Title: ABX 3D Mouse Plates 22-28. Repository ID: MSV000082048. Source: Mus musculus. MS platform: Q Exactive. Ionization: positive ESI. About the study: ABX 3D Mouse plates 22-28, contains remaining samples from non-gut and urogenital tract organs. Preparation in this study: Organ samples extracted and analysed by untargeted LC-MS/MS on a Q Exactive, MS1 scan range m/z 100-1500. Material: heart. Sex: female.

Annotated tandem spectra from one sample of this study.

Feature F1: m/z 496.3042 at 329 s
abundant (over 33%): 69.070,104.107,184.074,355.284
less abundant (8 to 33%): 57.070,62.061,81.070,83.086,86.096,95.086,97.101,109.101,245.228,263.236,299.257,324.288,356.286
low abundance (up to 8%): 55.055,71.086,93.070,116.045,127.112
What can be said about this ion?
The ion is C23H47NO8P+. Likely class: Glycerophospholipids.
Peaks: m/z 55.055 C4H7+ | m/z 57.070 C4H9+ | m/z 62.061 C2H8NO+ | m/z 69.070 C5H9+ | m/z 71.086 C5H11+ | m/z 81.070 C6H9+ | m/z 83.086 C6H11+ | m/z 86.096 C5H12N+ | m/z 93.070 C7H9+ | m/z 95.086 C7H11+ | m/z 97.101 C7H13+ | m/z 104.107 C5H14NO+ | m/z 109.101 C8H13+ | m/z 127.112 C8H15O+ | m/z 184.074 C5H15NO4P+ | m/z 245.228 C18H29+ | m/z 263.236 C18H31O+ | m/z 355.284 C21H39O4+

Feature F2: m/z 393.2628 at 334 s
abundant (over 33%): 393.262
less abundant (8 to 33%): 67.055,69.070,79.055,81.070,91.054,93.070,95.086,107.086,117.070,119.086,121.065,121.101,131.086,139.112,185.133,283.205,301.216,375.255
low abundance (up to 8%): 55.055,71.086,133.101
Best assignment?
Level 3: related to the [M+H-H2O]+ ion of alprostadil, CCCCCC(O)C=CC1C(O)CC(=O)C1CCCCCCC(=O)O, with +C3H4O (+56.0262 Da). (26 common, 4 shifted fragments) Ion formula C23H37O5+. The scaffold is a hypothesis.
Peaks: m/z 55.055 C4H7+ | m/z 67.055 C5H7+ | m/z 69.070 C5H9+ | m/z 79.055 C6H7+ | m/z 81.070 C6H9+ | m/z 91.054 C7H7+ | m/z 93.070 C7H9+ | m/z 95.086 C7H11+ | m/z 107.086 C8H11+ | m/z 117.070 C9H9+ | m/z 119.086 C9H11+ | m/z 121.065 C8H9O+ | m/z 121.101 C9H13+ | m/z 131.086 C10H11+ | m/z 133.101 C10H13+ | m/z 139.112 C9H15O+ | m/z 283.205 C20H27O+ | m/z 301.216 C20H29O2+ (C3H8O3 lost) | m/z 375.255 C23H35O4+ (H2O lost) | m/z 393.262 precursor

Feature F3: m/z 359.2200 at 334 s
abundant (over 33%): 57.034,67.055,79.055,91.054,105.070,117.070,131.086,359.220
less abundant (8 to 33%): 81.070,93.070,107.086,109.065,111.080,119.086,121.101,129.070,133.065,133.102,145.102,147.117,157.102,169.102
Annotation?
The ion is C22H31O4+.
Peaks: m/z 57.034 C3H5O+ | m/z 67.055 C5H7+ | m/z 79.055 C6H7+ | m/z 81.070 C6H9+ | m/z 91.054 C7H7+ | m/z 93.070 C7H9+ | m/z 105.070 C8H9+ | m/z 107.086 C8H11+ | m/z 109.065 C7H9O+ | m/z 111.080 C7H11O+ | m/z 117.070 C9H9+ | m/z 119.086 C9H11+ | m/z 121.101 C9H13+ | m/z 129.070 C10H9+ | m/z 131.086 C10H11+ | m/z 133.065 C9H9O+ | m/z 133.102 C10H13+ | m/z 145.102 C11H13+ | m/z 147.117 C11H15+ | m/z 157.102 C12H13+ | m/z 169.102 C13H13+ | m/z 359.220 precursor

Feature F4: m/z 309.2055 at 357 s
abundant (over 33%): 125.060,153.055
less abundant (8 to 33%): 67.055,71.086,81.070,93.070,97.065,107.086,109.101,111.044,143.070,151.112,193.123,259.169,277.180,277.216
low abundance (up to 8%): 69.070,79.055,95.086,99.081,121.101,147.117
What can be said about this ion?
Ion formula probably C18H29O4+.
Peaks: m/z 67.055 C5H7+ | m/z 69.070 C5H9+ | m/z 71.086 C5H11+ | m/z 79.055 C6H7+ | m/z 81.070 C6H9+ | m/z 93.070 C7H9+ | m/z 95.086 C7H11+ | m/z 97.065 C6H9O+ | m/z 99.081 C6H11O+ | m/z 107.086 C8H11+ | m/z 109.101 C8H13+ | m/z 111.044 C6H7O2+ | m/z 121.101 C9H13+ | m/z 125.060 C7H9O2+ | m/z 143.070 C7H11O3+ | m/z 147.117 C11H15+ | m/z 151.112 C10H15O+ | m/z 153.055 C8H9O3+ | m/z 193.123 C12H17O2+ | m/z 259.169 C17H23O2+ (CH6O2 lost) | m/z 277.180 C17H25O3+ (CH4O lost)

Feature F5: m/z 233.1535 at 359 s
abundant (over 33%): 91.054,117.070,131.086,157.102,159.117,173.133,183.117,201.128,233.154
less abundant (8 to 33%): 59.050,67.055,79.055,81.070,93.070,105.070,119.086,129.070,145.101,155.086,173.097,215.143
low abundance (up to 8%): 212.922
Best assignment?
The ion is C15H21O2+.
Peaks: m/z 59.050 C3H7O+ | m/z 67.055 C5H7+ | m/z 79.055 C6H7+ | m/z 81.070 C6H9+ | m/z 91.054 C7H7+ | m/z 93.070 C7H9+ | m/z 105.070 C8H9+ | m/z 117.070 C9H9+ | m/z 119.086 C9H11+ | m/z 129.070 C10H9+ | m/z 131.086 C10H11+ | m/z 145.101 C11H13+ (C4H8O2 lost) | m/z 155.086 C12H11+ (C3H10O2 lost) | m/z 157.102 C12H13+ (C3H8O2 lost) | m/z 159.117 C12H15+ (C3H6O2 lost) | m/z 173.097 C12H13O+ (C3H8O lost) | m/z 173.133 C13H17+ (C2H4O2 lost) | m/z 183.117 C14H15+ (CH6O2 lost) | m/z 201.128 C14H17O+ (CH4O lost) | m/z 215.143 C15H19O+ (H2O lost) | m/z 233.154 precursor

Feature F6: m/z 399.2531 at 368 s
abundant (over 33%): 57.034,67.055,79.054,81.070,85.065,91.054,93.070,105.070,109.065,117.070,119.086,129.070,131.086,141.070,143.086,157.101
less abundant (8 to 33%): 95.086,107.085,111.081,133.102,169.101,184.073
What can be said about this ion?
The ion is C25H35O4+.
Peaks: m/z 57.034 C3H5O+ | m/z 67.055 C5H7+ | m/z 79.054 C6H7+ | m/z 81.070 C6H9+ | m/z 85.065 C5H9O+ | m/z 91.054 C7H7+ | m/z 93.070 C7H9+ | m/z 95.086 C7H11+ | m/z 105.070 C8H9+ | m/z 107.085 C8H11+ | m/z 109.065 C7H9O+ | m/z 111.081 C7H11O+ | m/z 117.070 C9H9+ | m/z 119.086 C9H11+ | m/z 129.070 C10H9+ | m/z 131.086 C10H11+ | m/z 133.102 C10H13+ | m/z 141.070 C11H9+ | m/z 143.086 C11H11+ | m/z 157.101 C12H13+ | m/z 169.101 C13H13+ | m/z 184.073 C9H12O4+•

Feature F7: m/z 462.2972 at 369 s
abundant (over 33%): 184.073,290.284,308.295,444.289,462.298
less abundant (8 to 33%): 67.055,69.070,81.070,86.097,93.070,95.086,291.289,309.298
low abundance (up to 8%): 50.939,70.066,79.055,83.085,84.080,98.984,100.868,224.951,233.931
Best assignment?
The ion is C23H45NO6P+. Likely class: Glycerophospholipids.
Peaks: m/z 67.055 C5H7+ | m/z 69.070 C5H9+ | m/z 70.066 C4H8N+ | m/z 79.055 C6H7+ | m/z 81.070 C6H9+ | m/z 83.085 C6H11+ | m/z 84.080 C5H10N+ | m/z 86.097 C5H12N+ | m/z 93.070 C7H9+ | m/z 95.086 C7H11+ | m/z 98.984 H4O4P+ | m/z 184.073 C5H15NO4P+ | m/z 290.284 C20H36N+ | m/z 308.295 C20H38NO+ | m/z 444.289 C23H43NO5P+ (H2O lost) | m/z 462.298 precursor

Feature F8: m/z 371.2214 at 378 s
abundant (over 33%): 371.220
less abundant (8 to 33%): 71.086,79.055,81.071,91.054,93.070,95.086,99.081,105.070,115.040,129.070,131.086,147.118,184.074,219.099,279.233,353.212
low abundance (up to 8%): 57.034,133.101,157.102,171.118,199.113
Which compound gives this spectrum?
Level 4: C23H31O4+.
Peaks: m/z 57.034 C3H5O+ | m/z 71.086 C5H11+ | m/z 79.055 C6H7+ | m/z 81.071 C6H9+ | m/z 91.054 C7H7+ | m/z 93.070 C7H9+ | m/z 95.086 C7H11+ | m/z 99.081 C6H11O+ | m/z 105.070 C8H9+ | m/z 115.040 C5H7O3+ | m/z 129.070 C10H9+ | m/z 131.086 C10H11+ | m/z 133.101 C10H13+ | m/z 147.118 C11H15+ | m/z 157.102 C12H13+ | m/z 171.118 C13H15+ | m/z 184.074 C9H12O4+• | m/z 199.113 C14H15O+ | m/z 353.212 C23H29O3+ (H2O lost) | m/z 371.220 precursor

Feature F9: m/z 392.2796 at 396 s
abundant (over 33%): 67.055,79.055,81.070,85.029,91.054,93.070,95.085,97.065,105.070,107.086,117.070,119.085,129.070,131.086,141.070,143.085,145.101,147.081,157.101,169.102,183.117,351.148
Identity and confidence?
Ion C23H38NO4+, likely [M+NH4]+ of C23H34O4; structure open.
Peaks: m/z 67.055 C5H7+ | m/z 79.055 C6H7+ | m/z 81.070 C6H9+ | m/z 85.029 C4H5O2+ | m/z 91.054 C7H7+ | m/z 93.070 C7H9+ | m/z 95.085 C7H11+ | m/z 97.065 C6H9O+ | m/z 105.070 C8H9+ | m/z 107.086 C8H11+ | m/z 117.070 C9H9+ | m/z 119.085 C9H11+ | m/z 129.070 C10H9+ | m/z 131.086 C10H11+ | m/z 141.070 C11H9+ | m/z 143.085 C11H11+ | m/z 145.101 C11H13+ | m/z 147.081 C10H11O+ | m/z 157.101 C12H13+ | m/z 169.102 C13H13+ | m/z 183.117 C14H15+

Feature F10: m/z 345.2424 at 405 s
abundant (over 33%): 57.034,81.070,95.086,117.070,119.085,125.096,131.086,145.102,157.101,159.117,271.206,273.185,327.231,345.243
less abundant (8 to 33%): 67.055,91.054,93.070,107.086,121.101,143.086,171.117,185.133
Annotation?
The ion is C22H33O3+.
Peaks: m/z 57.034 C3H5O+ | m/z 67.055 C5H7+ | m/z 81.070 C6H9+ | m/z 91.054 C7H7+ | m/z 93.070 C7H9+ | m/z 95.086 C7H11+ | m/z 107.086 C8H11+ | m/z 117.070 C9H9+ | m/z 119.085 C9H11+ | m/z 121.101 C9H13+ | m/z 125.096 C8H13O+ | m/z 131.086 C10H11+ | m/z 143.086 C11H11+ | m/z 145.102 C11H13+ | m/z 157.101 C12H13+ | m/z 159.117 C12H15+ | m/z 171.117 C13H15+ | m/z 185.133 C14H17+ | m/z 271.206 C19H27O+ (C3H6O2 lost) | m/z 273.185 C18H25O2+ (C4H8O lost) | m/z 327.231 C22H31O2+ (H2O lost) | m/z 345.243 precursor

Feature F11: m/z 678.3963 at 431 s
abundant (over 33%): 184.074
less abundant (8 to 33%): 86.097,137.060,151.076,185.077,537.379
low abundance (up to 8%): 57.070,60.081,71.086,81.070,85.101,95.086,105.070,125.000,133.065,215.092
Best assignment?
The ion is C33H61NO11P+.
Peaks: m/z 57.070 C4H9+ | m/z 60.081 C3H10N+ | m/z 71.086 C5H11+ | m/z 81.070 C6H9+ | m/z 86.097 C5H12N+ | m/z 95.086 C7H11+ | m/z 105.070 C8H9+ | m/z 125.000 C2H6O4P+ | m/z 133.065 C9H9O+ | m/z 137.060 C8H9O2+ | m/z 151.076 C9H11O2+ | m/z 184.074 C5H15NO4P+ | m/z 537.379 C31H53O7+

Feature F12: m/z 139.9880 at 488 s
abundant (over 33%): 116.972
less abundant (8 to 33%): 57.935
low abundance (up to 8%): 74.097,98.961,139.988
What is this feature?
No confident match or formula.

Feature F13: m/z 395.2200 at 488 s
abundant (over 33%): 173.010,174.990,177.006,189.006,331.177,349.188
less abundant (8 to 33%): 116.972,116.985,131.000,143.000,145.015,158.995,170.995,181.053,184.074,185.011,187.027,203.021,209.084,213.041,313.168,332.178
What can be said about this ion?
Unassigned.

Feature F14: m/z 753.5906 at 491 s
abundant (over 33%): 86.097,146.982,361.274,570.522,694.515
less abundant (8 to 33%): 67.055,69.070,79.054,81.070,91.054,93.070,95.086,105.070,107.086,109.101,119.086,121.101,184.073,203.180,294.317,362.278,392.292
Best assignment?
The ion is C41H83N2NaO6P+. Likely class: Sphingolipids.
Peaks: m/z 67.055 C5H7+ | m/z 69.070 C5H9+ | m/z 79.054 C6H7+ | m/z 81.070 C6H9+ | m/z 86.097 C5H12N+ | m/z 91.054 C7H7+ | m/z 93.070 C7H9+ | m/z 95.086 C7H11+ | m/z 105.070 C8H9+ | m/z 107.086 C8H11+ | m/z 109.101 C8H13+ | m/z 119.086 C9H11+ | m/z 121.101 C9H13+ | m/z 146.982 C2H5NaO4P+ | m/z 203.180 C15H23+ | m/z 294.317 C20H40N+ | m/z 570.522 C36H69NNaO2+ | m/z 694.515 C38H74NNaO6P+ (C3H9N lost)

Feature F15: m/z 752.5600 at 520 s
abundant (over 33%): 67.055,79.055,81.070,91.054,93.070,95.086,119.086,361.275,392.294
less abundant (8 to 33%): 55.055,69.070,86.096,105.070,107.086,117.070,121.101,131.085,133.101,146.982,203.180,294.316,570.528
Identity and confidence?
The ion is C43H79NO7P+. Likely class: Glycerophospholipids.
Peaks: m/z 55.055 C4H7+ | m/z 67.055 C5H7+ | m/z 69.070 C5H9+ | m/z 79.055 C6H7+ | m/z 81.070 C6H9+ | m/z 86.096 C5H12N+ | m/z 91.054 C7H7+ | m/z 93.070 C7H9+ | m/z 95.086 C7H11+ | m/z 105.070 C8H9+ | m/z 107.086 C8H11+ | m/z 117.070 C9H9+ | m/z 119.086 C9H11+ | m/z 121.101 C9H13+ | m/z 131.085 C10H11+ | m/z 133.101 C10H13+ | m/z 203.180 C15H23+ | m/z 294.316 C20H40N+ | m/z 361.275 C23H37O3+

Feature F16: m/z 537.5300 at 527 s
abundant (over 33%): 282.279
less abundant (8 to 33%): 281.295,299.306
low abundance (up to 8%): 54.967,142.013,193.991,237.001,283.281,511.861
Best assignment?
Unknown.

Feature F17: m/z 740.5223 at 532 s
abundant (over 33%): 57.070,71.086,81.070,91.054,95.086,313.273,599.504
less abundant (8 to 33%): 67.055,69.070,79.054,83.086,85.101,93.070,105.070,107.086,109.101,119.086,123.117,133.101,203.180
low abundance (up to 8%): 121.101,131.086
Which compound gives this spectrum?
The ion is C41H75NO8P+. Likely class: Glycerophospholipids.
Peaks: m/z 57.070 C4H9+ | m/z 67.055 C5H7+ | m/z 69.070 C5H9+ | m/z 71.086 C5H11+ | m/z 79.054 C6H7+ | m/z 81.070 C6H9+ | m/z 83.086 C6H11+ | m/z 85.101 C6H13+ | m/z 91.054 C7H7+ | m/z 93.070 C7H9+ | m/z 95.086 C7H11+ | m/z 105.070 C8H9+ | m/z 107.086 C8H11+ | m/z 109.101 C8H13+ | m/z 119.086 C9H11+ | m/z 121.101 C9H13+ | m/z 123.117 C9H15+ | m/z 131.086 C10H11+ | m/z 133.101 C10H13+ | m/z 203.180 C15H23+ | m/z 313.273 C19H37O3+ | m/z 599.504 C39H67O4+

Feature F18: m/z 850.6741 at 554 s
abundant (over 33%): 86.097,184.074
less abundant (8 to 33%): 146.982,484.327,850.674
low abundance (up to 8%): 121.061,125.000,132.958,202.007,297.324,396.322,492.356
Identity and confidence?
Not annotated.

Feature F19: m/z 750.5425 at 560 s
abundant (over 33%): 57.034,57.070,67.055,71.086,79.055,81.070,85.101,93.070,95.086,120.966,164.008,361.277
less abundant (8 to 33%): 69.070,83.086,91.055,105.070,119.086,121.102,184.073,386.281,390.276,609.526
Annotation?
The ion is C43H77NO7P+. Likely class: Glycerophospholipids.
Peaks: m/z 57.034 C3H5O+ | m/z 57.070 C4H9+ | m/z 67.055 C5H7+ | m/z 69.070 C5H9+ | m/z 71.086 C5H11+ | m/z 79.055 C6H7+ | m/z 81.070 C6H9+ | m/z 83.086 C6H11+ | m/z 85.101 C6H13+ | m/z 91.055 C7H7+ | m/z 93.070 C7H9+ | m/z 95.086 C7H11+ | m/z 105.070 C8H9+ | m/z 119.086 C9H11+ | m/z 121.102 C9H13+ | m/z 184.073 C5H15NO4P+ | m/z 361.277 C26H35N+• | m/z 386.281 C21H41NO3P+ | m/z 390.276 C20H41NO4P+ | m/z 609.526 C41H69O3+

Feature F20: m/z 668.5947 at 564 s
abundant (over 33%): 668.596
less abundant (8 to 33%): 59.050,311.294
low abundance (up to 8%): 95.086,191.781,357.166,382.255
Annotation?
Lipid Cer 42:3;O2 (C42H79NO3, [M+Na]+); chains and positions are not fixed. This ion alone may not settle the call.
Peaks: m/z 59.050 C3H7O+ | m/z 95.086 C7H11+ | m/z 311.294 C20H39O2+ | m/z 668.596 precursor
